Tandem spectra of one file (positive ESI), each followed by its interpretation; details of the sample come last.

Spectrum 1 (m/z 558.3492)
strong (>30%): 379.304 502.300 504.317 [C29H46NO4S+ (loss of 3 H2O)] 505.320
medium (5-30%): 119.086 126.023 [C2H8NO3S+] 145.104 [C8H17S+] 159.118 [C12H15+] 161.135 [C12H17+] 173.137 [C10H21S+] 213.166 227.180 [C17H23+] 241.196 [C18H25+] 250.113 [C10H20NO4S+] 253.196 [C19H25+] 255.213 267.217 281.230 349.292 380.305 503.304 506.319
Result: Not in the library, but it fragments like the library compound (CC(CCC(O)C(C)C(=O)NCCS(=O)(=O)O)C1CCC2C3C(O)CC4CC(O)CCC4(C)C3CC(O)C12C) offset by -15.9949 = -O. Ion C29H52NO7S+, neutral C29H51NO7S. The formula is firmer than the structure. RT 5.1 min.

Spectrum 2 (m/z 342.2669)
strong (>30%): 85.028 [C4H5O2+] 342.267 [precursor]
medium (5-30%): 93.072 [C7H9+] 95.087 [C7H11+] 144.103 [C7H14NO2+] 145.105 157.050 [C7H9O4+] 181.162 199.171 [C12H23O2+] 283.191 [C16H27O4+ (loss of C3H9N)]
weak (<5%): 83.087 [C6H11+] 121.101 163.149 [C12H19+] 225.169 253.197 [C19H25+ (loss of H11NO4)] 284.192
Result: acylcarnitine; CAR 12:1; C19H35NO4; [M+H]+. The chain is known only by its carbons and double bonds. RT 5.1 min.

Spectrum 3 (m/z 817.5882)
strong (>30%): 355.266 [C24H35O2+] 373.277 [C24H37O3+]
medium (5-30%): 356.269 374.280
weak (<5%): 213.166 245.156 247.171 319.245 337.256 [C24H33O+] 338.259 353.251 357.273 371.261 375.283 391.288
Result: Ion formula C48H81O10+; adduct and structure open. Likely class: Steroids and steroid derivatives. RT 5.2 min.

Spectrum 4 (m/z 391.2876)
strong (>30%): 213.165 [C16H21+] 355.266 [C24H35O2+ (loss of 2 H2O)]
medium (5-30%): 105.070 [C8H9+] 107.086 [C8H11+] 119.086 [C9H11+] 133.102 [C10H13+] 145.101 [C11H13+] 147.118 [C11H15+] 157.103 [C12H13+] 159.118 [C12H15+] 161.134 [C12H17+] 171.118 [C13H15+] 185.134 [C14H17+] 199.149 [C15H19+] 207.140 [C13H19O2+] 227.181 [C17H23+] 245.156 [C16H21O2+] 247.173 [C16H23O2+] 259.172 [C17H23O2+] 261.186 [C17H25O2+] 337.254 [C24H33O+ (loss of 3 H2O)] 356.270
Result: C24H40O5, seen as [M+H-H2O]+. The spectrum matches cholic acid, CC(CCC(=O)O)C1CCC2C3C(O)CC4CC(O)CCC4(C)C3CC(O)C12C (MSI level 2). Ambiguous: Cygnocholic acid (CC(CCC(=O)O)C1CC(O)C2C3C(O)CC4CC(O)CCC4(C)C3CCC12C) fits too. RT 5.2 min.

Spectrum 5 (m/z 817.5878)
strong (>30%): 355.266 [C24H35O2+] 373.277 [C24H37O3+]
medium (5-30%): 356.269 374.280
weak (<5%): 213.165 245.155 319.245 337.256 [C24H33O+] 338.259 357.273 375.283 391.288
Result: Ion formula C48H81O10+; adduct and structure open. Likely class: Steroids and steroid derivatives. RT 5.2 min.

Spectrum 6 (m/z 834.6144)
strong (>30%): 355.266 [C24H35O2+] 373.277 [C24H37O3+] 426.324 [C24H44NO5+]
medium (5-30%): 356.270 374.280 391.287 [C24H39O4+] 427.328 431.280 [C26H39O5+]
weak (<5%): 245.156 319.245 337.255 357.273 375.285 392.291 409.297 428.329 432.283 449.290 799.574 800.580 817.587 [C48H81O10+ (loss of NH3)] 818.592
Result: Ion formula C48H84NO10+; adduct and structure open. Likely class: Steroids and steroid derivatives. RT 5.2 min.

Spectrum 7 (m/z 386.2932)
strong (>30%): 95.086 [C7H11+] 109.102 [C8H13+] 165.165 [C12H21+] 183.176 [C12H23O+] 386.294 [precursor]
medium (5-30%): 81.070 [C6H9+] 83.086 [C6H11+] 85.029 [C4H5O2+] 97.102 [C7H13+] 123.118 [C9H15+] 144.103 [C7H14NO2+]
weak (<5%): 67.055 84.091 96.090 110.105 129.077 145.049 [C6H9O4+] 166.168 184.180 309.206 327.218 [C18H31O5+ (loss of C3H9N)] 328.224
Result: Ion formula C21H40NO5+; adduct and structure open. RT 5.3 min.

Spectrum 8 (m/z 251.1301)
strong (>30%): 139.041 [C7H7O3+] 153.056 [C8H9O3+ (loss of C6H10O)] 209.119 [C12H17O3+ (loss of C2H2O)]
medium (5-30%): 121.030 [C7H5O2+] 135.045 [C8H7O2+] 140.042 210.122
weak (<5%): 109.065 122.031 135.080 136.047 154.059 177.134 205.122
Result: Likely formula C14H18O4 ([M+H]+, ion C14H19O4+). RT 5.4 min.

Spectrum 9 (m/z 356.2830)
strong (>30%): 85.029 [C4H5O2+] 356.282 [precursor]
medium (5-30%): 83.086 [C6H11+] 97.102 [C7H13+] 144.102 [C7H14NO2+] 297.209 [C17H29O4+ (loss of C3H9N)]
weak (<5%): 69.070 84.081 86.032 95.086 107.087 111.117 121.102 129.080 131.035 135.118 145.107 177.165 [C13H21+] 195.176 298.212
Result: Fragments are those of a acylcarnitine. Mass fits CAR 13:1, C20H37NO4, as [M+H]+. The chain is known only by its carbons and double bonds. RT 5.5 min.

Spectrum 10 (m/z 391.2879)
strong (>30%): 107.086 [C8H11+] 133.103 [C10H13+] 147.118 [C11H15+] 159.119 [C12H15+] 161.134 [C12H17+] 199.149 [C15H19+] 201.166 [C15H21+] 213.166 [C16H21+] 215.181 [C16H23+] 309.260 [C23H33+ (loss of CH6O4)] 327.270 [C23H35O+ (loss of CH2O2 + H2O)] 337.255 [C24H33O+ (loss of 3 H2O)] 355.266 [C24H35O2+ (loss of 2 H2O)]
medium (5-30%): 135.118 [C10H15+] 145.102 [C11H13+] 149.134 [C11H17+] 173.135 175.149 [C13H19+] 187.149 [C14H19+] 319.245 [C24H31+ (loss of H8O4)] 356.270 373.277 [C24H37O3+ (loss of H2O)]
Result: Putatively 12-Ketolithocholic acid (C24H38O4, [M+H]+): C12CCC(C(C)CCC(=O)O)C1(C)C(=O)CC1C2CCC2CC(O)CCC21C A positional isomer or stereoisomer could give the same spectrum. RT 5.5 min.

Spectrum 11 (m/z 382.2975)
strong (>30%): 85.029 [C4H5O2+] 382.298 [precursor]
medium (5-30%): 69.070 [C5H9+] 95.085 [C7H11+] 97.100 [C7H13+] 109.102 [C8H13+] 111.116 [C8H15+] 121.103 [C9H13+] 123.118 [C9H15+] 135.116 [C10H15+] 144.102 [C7H14NO2+] 147.119 153.129 [C10H17O+] 165.128 [C11H17O+] 171.068 [C8H11O4+] 203.183 241.146 [C13H21O4+] 255.161 [C14H23O4+]
weak (<5%): 83.086 [C6H11+] 139.112 [C9H15O+] 161.136 227.129 [C12H19O4+]
Result: Fragments are those of a acylcarnitine. Mass fits CAR 15:2, C22H39NO4, as [M+H]+. RT 5.5 min.

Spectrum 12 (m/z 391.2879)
strong (>30%): 159.119 [C12H15+] 173.134 [C13H17+] 199.151 [C15H19+] 213.166 [C16H21+] 337.256 [C24H33O+ (loss of 3 H2O)] 355.266 [C24H35O2+ (loss of 2 H2O)]
medium (5-30%): 95.087 [C7H11+] 105.069 [C8H9+] 109.102 [C8H13+] 119.086 [C9H11+] 131.089 135.119 [C10H15+] 145.101 [C11H13+] 147.118 [C11H15+] 157.102 [C12H13+] 161.133 [C12H17+] 187.150 [C14H19+] 227.181 [C17H23+] 241.196 [C18H25+] 319.244 [C24H31+ (loss of H8O4)] 338.259 356.269
Result: Ion formula C24H39O4+; adduct and structure open. May be an in-source fragment. RT 5.6 min.

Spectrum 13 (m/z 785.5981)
strong (>30%): 357.282 [C24H37O2+]
medium (5-30%): 339.272 [C24H35O+] 355.266 [C24H35O2+] 358.286 373.278 [C24H37O3+] 375.291 [C24H39O3+]
weak (<5%): 135.118 147.118 161.134 221.156 235.171 247.172 261.186 309.260 321.259 337.254 340.276 356.270 359.288 374.280 376.295 391.287
Result: Ion formula C48H81O8+; adduct and structure open. Likely class: Steroids and steroid derivatives. RT 5.6 min.
Candidates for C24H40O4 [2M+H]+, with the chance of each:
  Deoxycholic acid, CC(CCC(=O)O)C1CCC2C3CCC4CC(O)CCC4(C)C3CC(O)C12C: 0.30
  ChenoDeoxyCholic acid, CC(CCC(=O)O)C1CCC2C3C(O)CC4CC(O)CCC4(C)C3CCC12C: 0.13
  Hyodeoxycholic acid, CC(CCC(=O)O)C1CCC2C3CC(O)C4CC(O)CCC4(C)C3CCC12C: 0.05
  CC(CCC(=O)O)C1CCC2C3CCC4CC(O)CCC4(C)C3C(O)CC12C: 0.04
  1beta,3alpha-Dihydroxy-5beta-cholan-24-oic Acid, CC(CCC(=O)O)C1CCC2C3CCC4CC(O)CC(O)C4(C)C3CCC12C: 0.03
  none of these: 0.45

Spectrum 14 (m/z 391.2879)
strong (>30%): 145.102 [C11H13+] 309.261 [C23H33+ (loss of CH6O4)] 355.266 [C24H35O2+ (loss of 2 H2O)]
medium (5-30%): 107.086 [C8H11+] 119.086 [C9H11+] 133.102 [C10H13+] 147.118 [C11H15+] 149.134 [C11H17+] 159.118 [C12H15+] 161.134 [C12H17+] 185.134 [C14H17+] 187.150 [C14H19+] 199.150 [C15H19+] 201.166 [C15H21+] 213.166 [C16H21+] 215.182 [C16H23+] 227.182 [C17H23+] 245.156 [C16H21O2+] 310.264 319.245 [C24H31+ (loss of H8O4)] 337.256 [C24H33O+ (loss of 3 H2O)] 356.270
Result: C24H38O4, seen as [M+H]+. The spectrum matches 12-Ketolithocholic acid, CC(CCC(=O)O)C1CCC2C3CCC4CC(O)CCC4(C)C3CC(=O)C12C (MSI level 2). Stereochemistry is not determined. RT 5.6 min.

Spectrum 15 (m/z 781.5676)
strong (>30%): 309.261 [C23H33+] 355.267 [C24H35O2+] 373.277 [C24H37O3+] 391.288 [C24H39O4+]
medium (5-30%): 310.264 337.256 [C24H33O+] 356.270 374.281 392.292
weak (<5%): 145.103 149.134 215.182 245.156 247.171 259.171 311.269 319.245 327.272 338.260 357.276 375.284 393.295
Result: Ion formula C48H77O8+; adduct and structure open. Likely class: Steroids and steroid derivatives. RT 5.6 min.

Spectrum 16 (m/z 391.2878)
strong (>30%): 145.102 [C11H13+] 309.261 [C23H33+ (loss of CH6O4)] 355.266 [C24H35O2+ (loss of 2 H2O)]
medium (5-30%): 107.086 [C8H11+] 119.086 [C9H11+] 133.102 [C10H13+] 147.118 [C11H15+] 149.134 [C11H17+] 159.118 [C12H15+] 161.134 [C12H17+] 185.135 [C14H17+] 187.150 [C14H19+] 199.150 [C15H19+] 201.166 [C15H21+] 213.166 [C16H21+] 215.182 [C16H23+] 227.181 [C17H23+] 245.156 [C16H21O2+] 310.264 319.246 [C24H31+ (loss of H8O4)] 337.255 [C24H33O+ (loss of 3 H2O)] 356.270
Result: Putatively 12-Ketolithocholic acid (C24H38O4, [M+H]+): CC(CCC(=O)O)C1CCC2C3CCC4CC(O)CCC4(C)C3CC(=O)C12C. RT 5.7 min.

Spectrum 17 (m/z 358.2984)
strong (>30%): 85.029 [C4H5O2+] 358.298 [precursor]
medium (5-30%): 144.103 [C7H14NO2+] 197.192 [C13H25O+] 299.224 [C17H31O4+ (loss of C3H9N)]
weak (<5%): 71.086 85.102 86.032 129.080 145.106 162.114 215.203 300.228
Result: Level 3: CAR 13:0 | C20H39NO4 | [M+H]+. The spectrum gives chain length, not branching or attachment site. RT 5.7 min.

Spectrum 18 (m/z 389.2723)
strong (>30%): 145.102 [C11H13+] 147.118 [C11H15+] 199.150 [C15H19+] 213.166 [C16H21+] 325.256 [C23H33O+ (loss of CH2O2 + H2O)]
medium (5-30%): 105.071 [C8H9+] 107.086 [C8H11+] 119.086 [C9H11+] 133.102 [C10H13+] 159.118 [C12H15+] 161.134 [C12H17+] 197.134 [C15H17+] 211.150 [C16H19+] 215.181 [C16H23+] 243.140 [C16H19O2+] 307.245 [C23H31+ (loss of CH6O4)] 309.259 [C23H33+ (loss of CH4O4)] 326.259 335.240 [C24H31O+ (loss of 3 H2O)] 353.250 [C24H33O2+ (loss of 2 H2O)] 355.266 371.261 [C24H35O3+ (loss of H2O)]
Result: Ion formula C24H37O4+; adduct and structure open. Likely class: Steroids and steroid derivatives. RT 5.7 min.

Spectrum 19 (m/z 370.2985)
strong (>30%): 85.029 [C4H5O2+] 337.253 355.265 370.298 [precursor]
medium (5-30%): 107.086 [C8H11+] 119.087 [C9H11+] 121.103 [C9H13+] 131.086 [C10H11+] 133.104 135.118 [C10H15+] 144.103 [C7H14NO2+] 145.102 [C11H13+] 147.118 [C11H15+] 159.118 [C12H15+] 161.135 [C12H17+] 171.118 [C13H15+] 185.133 [C14H17+] 187.152 199.150 [C15H19+] 213.165 227.183 268.265 [C17H34NO+]
Result: CAR 14:1, C21H39NO4, [M+H]+; acylcarnitine by its class-specific fragments. RT 5.8 min.

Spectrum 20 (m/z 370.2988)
strong (>30%): 85.028 [C4H5O2+] 355.266
medium (5-30%): 101.060 [C5H9O2+] 107.084 119.086 [C9H11+] 144.104 [C7H14NO2+] 145.102 [C11H13+] 147.118 [C11H15+] 157.103 [C12H13+] 159.116 161.136 185.134 [C14H17+] 187.148 [C14H19+] 197.138 199.149 [C15H19+] 213.164 241.196 [C18H25+] 261.187 268.260 313.239 [C18H33O4+ (loss of C3H7N)] 356.266 370.296 [precursor]
Result: acylcarnitine; CAR 14:1; C21H39NO4; [M+H]+. The chain is known only by its carbons and double bonds. RT 5.8 min.

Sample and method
Sample origin: Acinonyx jubatus
Instrument: maXis
This injection: material: feces; treatment: diet transition phase 3; extract: 50% methanol; method: C18 UHPLC, maXis Q-TOF, positive mode
Data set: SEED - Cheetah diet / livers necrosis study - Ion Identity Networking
Tags: cheetah, liver, diet, food, fecal
MassIVE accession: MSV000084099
